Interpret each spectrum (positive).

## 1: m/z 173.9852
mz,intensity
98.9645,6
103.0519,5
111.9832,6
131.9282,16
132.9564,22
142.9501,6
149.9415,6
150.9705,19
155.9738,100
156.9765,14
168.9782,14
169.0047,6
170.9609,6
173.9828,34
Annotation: Likely formula C5H3NO4S ([M+H]+, ion C5H4NO4S+). (p = 0.92). tR 3.0 min.

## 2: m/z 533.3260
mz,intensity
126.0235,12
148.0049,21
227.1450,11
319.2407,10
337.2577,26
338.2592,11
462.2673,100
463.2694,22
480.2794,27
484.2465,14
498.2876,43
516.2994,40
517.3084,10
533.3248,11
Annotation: C26H45NO7S, [M+NH4]+: Taurocholic acid or an isomer (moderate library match). CC(CCC(O)=NCCS(=O)(=O)O)C1CCC2C3C(O)CC4CC(O)CCC4(C)C3CC(O)C12C. tR 5.9 min.
Peak formulas, by exact mass: m/z 533.3248 precursor; m/z 516.2994 C26H46NO7S+ loss of NH3; m/z 498.2876 C26H44NO6S+ loss of H2O + NH3; m/z 480.2794 C26H42NO5S+ loss of 2 H2O + NH3; m/z 462.2673 C26H40NO4S+ loss of H9NO3; m/z 337.2577 C17H37O6+; m/z 227.1450 C13H23OS+; m/z 126.0235 C5H6N2S+•

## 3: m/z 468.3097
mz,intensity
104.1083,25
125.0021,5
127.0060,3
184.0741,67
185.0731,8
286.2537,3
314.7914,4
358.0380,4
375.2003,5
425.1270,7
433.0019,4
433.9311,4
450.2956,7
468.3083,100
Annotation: Ion formula C22H47NO7P+; adduct and structure open. (p = 0.96). tR 7.7 min.
Peak formulas, by exact mass: m/z 468.3083 precursor; m/z 450.2956 C22H45NO6P+ loss of H2O; m/z 286.2537 C20H32N+; m/z 184.0741 C12H10NO+

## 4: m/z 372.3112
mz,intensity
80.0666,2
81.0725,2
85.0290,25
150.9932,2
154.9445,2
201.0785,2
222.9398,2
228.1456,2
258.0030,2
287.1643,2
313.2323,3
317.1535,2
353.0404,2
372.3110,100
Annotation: Ion formula C21H42NO4+; adduct and structure open. (p = 0.96). tR 8.0 min.
Peak formulas, by exact mass: m/z 372.3110 precursor; m/z 85.0290 C4H5O2+

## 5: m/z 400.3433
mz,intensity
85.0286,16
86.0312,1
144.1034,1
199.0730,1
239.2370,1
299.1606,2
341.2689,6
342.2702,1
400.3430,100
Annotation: Ion formula C23H46NO4+; adduct and structure open. Class: Fatty Acyls. (p = 1.00). tR 8.8 min.
Peak formulas, by exact mass: m/z 400.3430 precursor; m/z 341.2689 C20H37O4+ loss of C3H9N; m/z 239.2370 C16H31O+; m/z 85.0286 C4H5O2+

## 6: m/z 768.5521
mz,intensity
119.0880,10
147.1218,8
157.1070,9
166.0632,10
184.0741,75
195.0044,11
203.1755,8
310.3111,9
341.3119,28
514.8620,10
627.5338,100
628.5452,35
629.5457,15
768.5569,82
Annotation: Ion formula C43H79NO8P+; adduct and structure open. Class: Glycerophospholipids. (p = 0.98). tR 8.9 min.
Peak formulas, by exact mass: m/z 768.5569 precursor; m/z 627.5338 C41H71O4+; m/z 310.3111 C20H40NO+; m/z 195.0044 C5H8O6P+; m/z 184.0741 C12H10NO+; m/z 166.0632 C5H13NO3P+

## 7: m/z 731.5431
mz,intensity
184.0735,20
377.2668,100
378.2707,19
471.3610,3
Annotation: Ion formula C42H76NaO8+; adduct and structure open. (p = 0.94). tR 9.9 min.
Peak formulas, by exact mass: m/z 184.0735 C9H12O4+•

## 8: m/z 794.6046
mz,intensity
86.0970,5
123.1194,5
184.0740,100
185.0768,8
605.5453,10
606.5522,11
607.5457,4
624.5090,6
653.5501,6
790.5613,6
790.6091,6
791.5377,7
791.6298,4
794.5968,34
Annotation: [M+H]+ of PC O-38:5, C46H84NO7P (rule-based lipid annotation). Only the total of carbons and double bonds is known. tR 10.5 min.
Peak formulas, by exact mass: m/z 794.5968 precursor; m/z 624.5090 C37H71NO4P+; m/z 607.5457 C42H71O2+; m/z 606.5522 C35H77NO4P+; m/z 605.5453 C39H73O4+; m/z 86.0970 C5H12N+

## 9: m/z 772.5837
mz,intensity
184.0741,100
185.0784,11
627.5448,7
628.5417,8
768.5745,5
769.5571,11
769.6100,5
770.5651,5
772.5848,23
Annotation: Ion formula C43H83NO8P+; adduct and structure open. Class: Glycerophospholipids. (p = 1.00). tR 11.0 min.
Peak formulas, by exact mass: m/z 772.5848 precursor; m/z 628.5417 C37H75NO4P+; m/z 627.5448 C38H76O4P+; m/z 184.0741 C12H10NO+

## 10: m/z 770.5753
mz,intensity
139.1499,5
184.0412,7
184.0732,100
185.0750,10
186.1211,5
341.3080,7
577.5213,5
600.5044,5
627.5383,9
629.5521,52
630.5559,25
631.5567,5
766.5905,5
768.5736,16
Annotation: Ion formula C43H81NO8P+; adduct and structure open. (p = 1.00). tR 12.2 min.
Peak formulas, by exact mass: m/z 629.5521 C41H73O4+; m/z 184.0732 C5H15NO4P+

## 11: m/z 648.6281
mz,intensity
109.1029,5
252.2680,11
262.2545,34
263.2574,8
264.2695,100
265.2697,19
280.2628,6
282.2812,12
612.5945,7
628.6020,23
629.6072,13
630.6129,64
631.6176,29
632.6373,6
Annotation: Likely formula C42H81NO3 ([M+H]+, ion C42H82NO3+). (p = 0.97). tR 12.8 min.
Peak formulas, by exact mass: m/z 630.6129 C42H80NO2+ loss of H2O; m/z 629.6072 C42H79NO2+•; m/z 280.2628 C18H34NO+; m/z 264.2695 C18H34N+; m/z 252.2680 C17H34N+

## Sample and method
Instrument: maXis
Run type: pooled QC
Project: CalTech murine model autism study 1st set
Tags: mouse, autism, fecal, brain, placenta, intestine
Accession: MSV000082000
